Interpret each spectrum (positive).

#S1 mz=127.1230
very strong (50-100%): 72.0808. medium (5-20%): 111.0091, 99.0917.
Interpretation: Likely formula C7H14N2 ([M+H]+, ion C7H15N2+). Estimated probability 0.94. Retention time: 610 s.
Annotated peaks: 99.0917 C5H11N2+ | 72.0808 C4H10N+

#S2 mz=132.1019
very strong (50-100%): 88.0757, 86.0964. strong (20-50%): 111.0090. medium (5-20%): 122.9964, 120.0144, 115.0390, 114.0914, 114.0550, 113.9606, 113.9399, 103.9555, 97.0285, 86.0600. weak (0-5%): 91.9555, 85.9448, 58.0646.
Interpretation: Likely formula C6H13NO2 ([M+H]+, ion C6H14NO2+). Estimated probability 0.95. Retention time: 613 s.
Annotated peaks: 114.0914 C6H12NO+ | 88.0757 C4H10NO+ | 86.0964 C5H12N+ | 86.0600 C4H8NO+ | 58.0646 C3H8N+

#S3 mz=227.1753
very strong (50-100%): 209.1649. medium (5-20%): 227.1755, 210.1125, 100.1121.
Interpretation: The ion is C12H23N2O2+. Estimated probability 0.99. Retention time: 622 s.
Annotated peaks: 227.1755 C12H23N2O2+ (precursor) | 209.1649 C12H21N2O+ | 100.1121 C6H14N+

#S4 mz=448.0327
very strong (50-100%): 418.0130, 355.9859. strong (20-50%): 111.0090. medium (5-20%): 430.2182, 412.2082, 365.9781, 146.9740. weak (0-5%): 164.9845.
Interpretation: Unassigned. Retention time: 626 s.

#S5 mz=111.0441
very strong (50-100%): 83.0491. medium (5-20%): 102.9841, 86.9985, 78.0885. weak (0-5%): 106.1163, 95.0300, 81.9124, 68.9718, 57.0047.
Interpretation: The ion is C6H7O2+. Estimated probability 0.91. Retention time: 629 s.
Annotated peaks: 83.0491 C5H7O+
Possible structures for C6H6O2 [M+H]+ (probability): 5-Methylfurfural, Cc1ccc(C=O)o1 (19%) | Resorcinol, Oc1cccc(O)c1 (8%) | Hydroquinone, Oc1ccc(O)cc1 (7%) | something else (66%)

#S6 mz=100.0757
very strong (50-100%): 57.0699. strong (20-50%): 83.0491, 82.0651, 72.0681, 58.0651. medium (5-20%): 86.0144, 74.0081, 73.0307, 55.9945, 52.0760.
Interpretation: Likely formula C5H9NO ([M+H]+, ion C5H10NO+). Estimated probability 0.91. Retention time: 633 s.
Annotated peaks: 83.0491 C5H7O+ | 82.0651 C5H8N+ | 58.0651 C3H8N+ | 57.0699 C4H9+

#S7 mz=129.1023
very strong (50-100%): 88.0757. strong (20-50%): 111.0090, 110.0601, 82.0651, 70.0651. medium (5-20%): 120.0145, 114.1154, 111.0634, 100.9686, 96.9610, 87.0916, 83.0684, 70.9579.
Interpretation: The ion is C6H13N2O+. Estimated probability 0.92. Retention time: 642 s.
Annotated peaks: 88.0757 C4H10NO+ | 87.0916 C4H11N2+ | 82.0651 C5H8N+ | 70.0651 C4H8N+

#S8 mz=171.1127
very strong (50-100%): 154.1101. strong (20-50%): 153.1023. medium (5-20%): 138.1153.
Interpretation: The ion is C8H15N2O2+. Estimated probability 0.97. Retention time: 643 s.
Annotated peaks: 153.1023 C8H13N2O+

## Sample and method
Source given for the study: environmental samples
MS platform: LTQ Orbitrap Velos Pro
This injection: health: hydraulic fracturing unimpacted; setting: West Elk stream; time: day 0; microcosm type: abiotic; material: stream water; treatment: DBNPA biocide
Project: The impacts of the biocide 2-2-dibromo-3-nitrilopropionamide on microbial community structure and degradation potential in streams impacted by hydraulic fracturing activity
Keywords: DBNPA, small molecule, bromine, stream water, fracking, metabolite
